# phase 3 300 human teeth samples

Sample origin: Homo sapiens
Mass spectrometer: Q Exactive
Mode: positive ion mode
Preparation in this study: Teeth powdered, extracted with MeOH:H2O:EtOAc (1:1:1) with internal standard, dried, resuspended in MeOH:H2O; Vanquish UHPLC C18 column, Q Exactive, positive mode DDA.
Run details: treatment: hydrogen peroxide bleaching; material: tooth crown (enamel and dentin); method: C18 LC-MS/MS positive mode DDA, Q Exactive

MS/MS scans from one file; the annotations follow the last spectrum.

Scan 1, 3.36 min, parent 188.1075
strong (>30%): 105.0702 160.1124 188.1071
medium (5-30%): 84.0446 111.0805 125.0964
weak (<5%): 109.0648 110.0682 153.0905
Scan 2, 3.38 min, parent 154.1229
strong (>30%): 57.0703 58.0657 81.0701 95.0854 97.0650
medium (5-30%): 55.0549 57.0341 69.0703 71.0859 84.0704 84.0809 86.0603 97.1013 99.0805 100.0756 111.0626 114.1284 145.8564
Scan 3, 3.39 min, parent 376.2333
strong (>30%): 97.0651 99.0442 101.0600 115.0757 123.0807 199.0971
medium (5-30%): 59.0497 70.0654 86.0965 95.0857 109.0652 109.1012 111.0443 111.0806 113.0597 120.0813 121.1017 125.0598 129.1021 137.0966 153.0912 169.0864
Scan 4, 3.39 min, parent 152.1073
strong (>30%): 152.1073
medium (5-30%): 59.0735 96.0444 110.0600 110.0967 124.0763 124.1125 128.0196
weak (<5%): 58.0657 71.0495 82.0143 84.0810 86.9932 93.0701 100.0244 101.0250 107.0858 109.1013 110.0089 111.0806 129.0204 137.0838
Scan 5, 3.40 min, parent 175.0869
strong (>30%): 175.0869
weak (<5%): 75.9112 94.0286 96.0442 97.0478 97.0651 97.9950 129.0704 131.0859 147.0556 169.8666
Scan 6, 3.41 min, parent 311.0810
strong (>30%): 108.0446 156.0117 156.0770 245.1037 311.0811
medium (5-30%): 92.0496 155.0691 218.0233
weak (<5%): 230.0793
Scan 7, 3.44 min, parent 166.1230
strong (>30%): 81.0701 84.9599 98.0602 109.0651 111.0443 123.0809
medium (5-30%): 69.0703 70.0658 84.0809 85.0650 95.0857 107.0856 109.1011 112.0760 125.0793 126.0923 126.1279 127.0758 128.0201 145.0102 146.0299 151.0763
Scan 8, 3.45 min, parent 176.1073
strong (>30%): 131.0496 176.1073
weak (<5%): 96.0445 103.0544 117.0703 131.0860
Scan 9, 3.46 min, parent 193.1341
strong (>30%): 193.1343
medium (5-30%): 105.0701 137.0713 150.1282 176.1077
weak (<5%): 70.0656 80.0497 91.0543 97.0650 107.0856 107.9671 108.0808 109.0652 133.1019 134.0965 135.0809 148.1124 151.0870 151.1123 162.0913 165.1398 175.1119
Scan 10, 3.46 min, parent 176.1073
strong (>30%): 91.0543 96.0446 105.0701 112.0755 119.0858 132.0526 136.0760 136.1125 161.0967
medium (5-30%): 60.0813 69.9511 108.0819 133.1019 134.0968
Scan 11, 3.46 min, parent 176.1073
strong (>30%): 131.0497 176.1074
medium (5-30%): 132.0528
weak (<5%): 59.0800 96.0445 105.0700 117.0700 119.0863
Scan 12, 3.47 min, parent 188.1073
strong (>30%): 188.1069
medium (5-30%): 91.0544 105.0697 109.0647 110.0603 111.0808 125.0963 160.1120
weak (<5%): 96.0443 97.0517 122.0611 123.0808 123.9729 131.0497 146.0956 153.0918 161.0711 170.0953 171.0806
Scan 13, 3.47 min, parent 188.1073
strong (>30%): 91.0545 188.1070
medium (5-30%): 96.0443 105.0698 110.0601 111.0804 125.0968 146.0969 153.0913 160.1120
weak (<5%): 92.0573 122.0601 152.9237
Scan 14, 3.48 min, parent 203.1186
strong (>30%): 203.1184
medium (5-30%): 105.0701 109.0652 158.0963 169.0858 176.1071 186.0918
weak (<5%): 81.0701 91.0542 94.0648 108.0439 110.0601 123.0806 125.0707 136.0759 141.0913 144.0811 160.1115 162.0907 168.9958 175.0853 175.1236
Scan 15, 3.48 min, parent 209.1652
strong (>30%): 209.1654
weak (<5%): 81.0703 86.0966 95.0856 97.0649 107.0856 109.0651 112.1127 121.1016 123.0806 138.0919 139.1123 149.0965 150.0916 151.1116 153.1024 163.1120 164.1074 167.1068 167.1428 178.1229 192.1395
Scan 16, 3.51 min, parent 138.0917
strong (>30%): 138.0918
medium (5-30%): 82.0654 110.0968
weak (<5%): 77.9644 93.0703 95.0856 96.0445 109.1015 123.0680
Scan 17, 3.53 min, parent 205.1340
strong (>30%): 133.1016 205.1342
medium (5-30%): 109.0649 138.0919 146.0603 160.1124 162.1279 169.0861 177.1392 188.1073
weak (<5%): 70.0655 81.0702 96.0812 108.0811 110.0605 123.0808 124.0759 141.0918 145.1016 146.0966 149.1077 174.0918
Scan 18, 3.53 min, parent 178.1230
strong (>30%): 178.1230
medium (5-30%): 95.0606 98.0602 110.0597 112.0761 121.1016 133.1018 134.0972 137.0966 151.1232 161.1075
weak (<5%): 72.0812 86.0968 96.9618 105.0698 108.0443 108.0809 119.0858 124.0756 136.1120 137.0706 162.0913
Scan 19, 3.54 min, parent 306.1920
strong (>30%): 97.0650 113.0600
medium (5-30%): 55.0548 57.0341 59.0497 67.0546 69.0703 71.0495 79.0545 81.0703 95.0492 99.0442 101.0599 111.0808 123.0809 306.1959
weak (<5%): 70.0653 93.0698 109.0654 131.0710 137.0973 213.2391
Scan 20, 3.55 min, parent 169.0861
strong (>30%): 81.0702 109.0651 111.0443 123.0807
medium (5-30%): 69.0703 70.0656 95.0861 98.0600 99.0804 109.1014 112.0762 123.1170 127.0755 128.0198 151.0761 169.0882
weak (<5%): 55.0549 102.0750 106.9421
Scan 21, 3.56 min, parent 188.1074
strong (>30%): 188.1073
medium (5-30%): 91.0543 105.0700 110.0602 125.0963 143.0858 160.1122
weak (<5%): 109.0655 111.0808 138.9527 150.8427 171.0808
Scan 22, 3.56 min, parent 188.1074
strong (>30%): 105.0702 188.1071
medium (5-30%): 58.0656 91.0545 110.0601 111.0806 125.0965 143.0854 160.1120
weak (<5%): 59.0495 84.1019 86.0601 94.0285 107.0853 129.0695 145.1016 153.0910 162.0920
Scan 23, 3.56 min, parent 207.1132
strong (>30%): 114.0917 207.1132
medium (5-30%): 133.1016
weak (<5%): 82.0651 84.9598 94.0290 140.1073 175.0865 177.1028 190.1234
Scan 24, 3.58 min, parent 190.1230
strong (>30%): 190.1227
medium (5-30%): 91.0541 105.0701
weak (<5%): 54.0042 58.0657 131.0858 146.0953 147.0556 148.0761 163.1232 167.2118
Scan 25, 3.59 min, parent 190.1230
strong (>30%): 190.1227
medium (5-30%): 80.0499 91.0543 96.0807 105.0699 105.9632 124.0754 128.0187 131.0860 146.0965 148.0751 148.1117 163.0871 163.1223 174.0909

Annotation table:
1 (188.1075): Composition C12H14NO+; not identified further.
Peaks: 188.1071: precursor; 160.1124: C11H14N+; 111.0805: C7H11O+; 105.0702: C8H9+; 84.0446: C4H6NO+
2 (154.1229): Composition C9H16NO+; not identified further.
Peaks: 100.0756: C5H10NO+; 99.0805: C6H11O+; 97.1013: C7H13+; 97.0650: C6H9O+; 95.0854: C7H11+; 86.0603: C4H8NO+; 84.0809: C5H10N+; 81.0701: C6H9+; 71.0859: C5H11+; 69.0703: C5H9+; 58.0657: C3H8N+; 57.0703: C4H9+; 57.0341: C3H5O+; 55.0549: C4H7+
3 (376.2333): Likely formula C18H30O7 ([M+NH4]+, ion C18H34NO7+).
Peaks: 199.0971: C10H15O4+; 169.0864: C9H13O3+; 153.0912: C9H13O2+; 137.0966: C9H13O+; 125.0598: C7H9O2+; 123.0807: C8H11O+; 121.1017: C9H13+; 115.0757: C6H11O2+; 113.0597: C6H9O2+; 111.0806: C7H11O+; 111.0443: C6H7O2+; 109.1012: C8H13+; 109.0652: C7H9O+; 101.0600: C5H9O2+; 99.0442: C5H7O2+; 97.0651: C6H9O+; 95.0857: C7H11+; 59.0497: C3H7O+
4 (152.1073): Composition C9H14NO+; not identified further.
Peaks: 152.1073: precursor; 137.0838: C8H11NO+•; 124.1125: C8H14N+; 124.0763: C7H10NO+; 111.0806: C7H11O+; 110.0967: C7H12N+; 110.0600: C6H8NO+; 109.1013: C8H13+; 107.0858: C8H11+; 96.0444: C5H6NO+; 93.0701: C7H9+; 84.0810: C5H10N+; 71.0495: C4H7O+; 58.0657: C3H8N+
5 (175.0869): Composition C10H11N2O+; not identified further.
Peaks: 175.0869: precursor; 147.0556: C8H7N2O+; 97.0651: C6H9O+; 96.0442: C5H6NO+; 94.0286: C5H4NO+
Ranked candidates for C10H10N2O [M+H]+: 2,3-dihydro-1H-pyrazolo[1,2-a]indazol-5-one, O=c1c2ccccc2n2n1CCC2 24%; 2,3-dihydro-1H-pyrrolo[1,2-a]benzimidazol-7-ol, Oc1ccc2nc3n(c2c1)CCC3 4%; other 72%
6 (311.0810): [M+H]+, C12H14N4O4S, COc1cc(NS(=O)(=O)c2ccc(N)cc2)nc(OC)n1, Sulfadimethoxine [level 2].
Peaks: 311.0811: precursor; 245.1037: C12H13N4O2+; 218.0233: C6H8N3O4S+ (piece *S(=O)(=O)Nc1cc(OC)nc(OC)n1); 156.0770: C6H10N3O2+ (piece *Nc1cc(OC)nc(OC)n1); 156.0117: C6H6NO2S+ (piece *S(=O)(=O)c1ccc(N)cc1); 108.0446: C6H6NO+; 92.0496: C6H6N+ (piece *c1ccc(N)cc1)
7 (166.1230): Composition C10H16NO+; not identified further.
Peaks: 126.0923: C7H12NO+; 123.0809: C8H11O+; 112.0760: C6H10NO+; 109.1011: C8H13+; 109.0651: C7H9O+; 107.0856: C8H11+; 98.0602: C5H8NO+; 95.0857: C7H11+; 85.0650: C5H9O+; 84.0809: C5H10N+; 81.0701: C6H9+; 70.0658: C4H8N+; 69.0703: C5H9+
8 (176.1073): Composition C11H14NO+; not identified further.
Peaks: 176.1073: precursor; 131.0860: C10H11+; 131.0496: C9H7O+; 117.0703: C9H9+; 96.0445: C5H6NO+
9 (193.1341): Composition C11H17N2O+; not identified further.
Peaks: 193.1343: precursor; 176.1077: C11H14NO+; 165.1398: C10H17N2+; 162.0913: C10H12NO+; 151.1123: C10H15O+; 151.0870: C8H11N2O+; 150.1282: C10H16N+; 148.1124: C10H14N+; 137.0713: C7H9N2O+; 135.0809: C9H11O+; 134.0965: C9H12N+; 133.1019: C10H13+; 109.0652: C7H9O+; 108.0808: C7H10N+; 107.0856: C8H11+; 105.0701: C8H9+; 97.0650: C6H9O+; 91.0543: C7H7+; 80.0497: C5H6N+; 70.0656: C4H8N+
10 (176.1073): Composition C11H14NO+; not identified further.
Peaks: 136.0760: C8H10NO+; 134.0968: C9H12N+; 133.1019: C10H13+; 119.0858: C9H11+; 112.0755: C6H10NO+; 108.0819: C7H10N+; 105.0701: C8H9+; 96.0446: C5H6NO+; 91.0543: C7H7+; 60.0813: C3H10N+
11 (176.1073): Composition C11H14NO+; not identified further.
Peaks: 176.1074: precursor; 131.0497: C9H7O+; 119.0863: C9H11+; 117.0700: C9H9+; 105.0700: C8H9+; 96.0445: C5H6NO+
12 (188.1073): Composition C12H14NO+; not identified further.
Peaks: 188.1069: precursor; 171.0806: C12H11O+; 160.1120: C11H14N+; 131.0497: C9H7O+; 123.0808: C8H11O+; 122.0611: C7H8NO+; 111.0808: C7H11O+; 110.0603: C6H8NO+; 109.0647: C7H9O+; 105.0697: C8H9+; 96.0443: C5H6NO+; 91.0544: C7H7+
13 (188.1073): Composition C12H14NO+; not identified further.
Peaks: 188.1070: precursor; 160.1120: C11H14N+; 146.0969: C10H12N+; 122.0601: C7H8NO+; 111.0804: C7H11O+; 110.0601: C6H8NO+; 105.0698: C8H9+; 96.0443: C5H6NO+; 91.0545: C7H7+
14 (203.1186): Composition C12H15N2O+; not identified further.
Peaks: 203.1184: precursor; 186.0918: C12H12NO+; 176.1071: C11H14NO+; 175.1236: C11H15N2+; 162.0907: C10H12NO+; 160.1115: C11H14N+; 158.0963: C11H12N+; 144.0811: C10H10N+; 136.0759: C8H10NO+; 125.0707: C6H9N2O+; 123.0806: C8H11O+; 110.0601: C6H8NO+; 109.0652: C7H9O+; 108.0439: C6H6NO+; 105.0701: C8H9+; 94.0648: C6H8N+; 91.0542: C7H7+; 81.0701: C6H9+
15 (209.1652): Composition C12H21N2O+; not identified further.
Peaks: 209.1654: precursor; 192.1395: C12H18NO+; 178.1229: C11H16NO+; 167.1428: C11H19O+; 164.1074: C10H14NO+; 163.1120: C11H15O+; 153.1024: C8H13N2O+; 151.1116: C10H15O+; 150.0916: C9H12NO+; 149.0965: C10H13O+; 139.1123: C9H15O+; 138.0919: C8H12NO+; 123.0806: C8H11O+; 121.1016: C9H13+; 112.1127: C7H14N+; 109.0651: C7H9O+; 107.0856: C8H11+; 97.0649: C6H9O+; 95.0856: C7H11+; 86.0966: C5H12N+; 81.0703: C6H9+
16 (138.0917): Composition C8H12NO+; not identified further.
Peaks: 138.0918: precursor; 123.0680: C7H9NO+•; 110.0968: C7H12N+; 96.0445: C5H6NO+; 95.0856: C7H11+; 93.0703: C7H9+; 82.0654: C5H8N+
17 (205.1340): Composition C12H17N2O+; not identified further.
Peaks: 205.1342: precursor; 188.1073: C12H14NO+; 177.1392: C11H17N2+; 174.0918: C11H12NO+; 162.1279: C11H16N+; 160.1124: C11H14N+; 149.1077: C9H13N2+; 146.0966: C10H12N+; 146.0603: C9H8NO+; 145.1016: C11H13+; 138.0919: C8H12NO+; 133.1016: C10H13+; 124.0759: C7H10NO+; 123.0808: C8H11O+; 110.0605: C6H8NO+; 109.0649: C7H9O+; 108.0811: C7H10N+; 96.0812: C6H10N+; 81.0702: C6H9+; 70.0655: C4H8N+
18 (178.1230): Composition C11H16NO+; not identified further.
Peaks: 178.1230: precursor; 162.0913: C10H12NO+; 137.0966: C9H13O+; 136.1120: C9H14N+; 134.0972: C9H12N+; 133.1018: C10H13+; 124.0756: C7H10NO+; 121.1016: C9H13+; 119.0858: C9H11+; 112.0761: C6H10NO+; 110.0597: C6H8NO+; 108.0809: C7H10N+; 108.0443: C6H6NO+; 105.0698: C8H9+; 98.0602: C5H8NO+; 86.0968: C5H12N+; 72.0812: C4H10N+
19 (306.1920): Likely formula C14H24O6 ([M+NH4]+, ion C14H28NO6+).
Peaks: 137.0973: C9H13O+; 123.0809: C8H11O+; 113.0600: C6H9O2+; 111.0808: C7H11O+; 101.0599: C5H9O2+; 99.0442: C5H7O2+; 97.0650: C6H9O+; 95.0492: C6H7O+; 81.0703: C6H9+; 79.0545: C6H7+; 71.0495: C4H7O+; 69.0703: C5H9+; 67.0546: C5H7+; 59.0497: C3H7O+; 57.0341: C3H5O+; 55.0548: C4H7+
20 (169.0861): Composition C9H13O3+; not identified further.
Peaks: 169.0882: precursor; 151.0761: C9H11O2+; 127.0755: C7H11O2+; 123.0807: C8H11O+; 111.0443: C6H7O2+; 109.0651: C7H9O+; 99.0804: C6H11O+; 95.0861: C7H11+; 81.0702: C6H9+; 69.0703: C5H9+; 55.0549: C4H7+
21 (188.1074): Composition C12H14NO+; not identified further.
Peaks: 188.1073: precursor; 171.0808: C12H11O+; 160.1122: C11H14N+; 143.0858: C11H11+; 111.0808: C7H11O+; 110.0602: C6H8NO+; 109.0655: C7H9O+; 105.0700: C8H9+; 91.0543: C7H7+
22 (188.1074): Composition C12H14NO+; not identified further.
Peaks: 188.1071: precursor; 162.0920: C10H12NO+; 160.1120: C11H14N+; 145.1016: C11H13+; 143.0854: C11H11+; 129.0695: C10H9+; 111.0806: C7H11O+; 110.0601: C6H8NO+; 107.0853: C8H11+; 105.0702: C8H9+; 94.0285: C5H4NO+; 91.0545: C7H7+; 86.0601: C4H8NO+; 59.0495: C3H7O+; 58.0656: C3H8N+
23 (207.1132): Composition C11H15N2O2+; not identified further.
Peaks: 207.1132: precursor; 175.0865: C10H11N2O+; 140.1073: C8H14NO+; 133.1016: C10H13+; 114.0917: C6H12NO+; 94.0290: C5H4NO+
Ranked candidates for C11H16N2O3 [M+H-H2O]+: COC1CC(CO)N(C(=O)c2ccc[nH]2)C1 21%; other 79%
24 (190.1230): Composition C12H16NO+; not identified further.
Peaks: 190.1227: precursor; 148.0761: C9H10NO+; 131.0858: C10H11+; 105.0701: C8H9+; 91.0541: C7H7+; 58.0657: C3H8N+
25 (190.1230): Composition C12H16NO+; not identified further.
Peaks: 190.1227: precursor; 174.0909: C11H12NO+; 148.1117: C10H14N+; 148.0751: C9H10NO+; 146.0965: C10H12N+; 131.0860: C10H11+; 124.0754: C7H10NO+; 105.0699: C8H9+; 96.0807: C6H10N+; 91.0543: C7H7+; 80.0499: C5H6N+
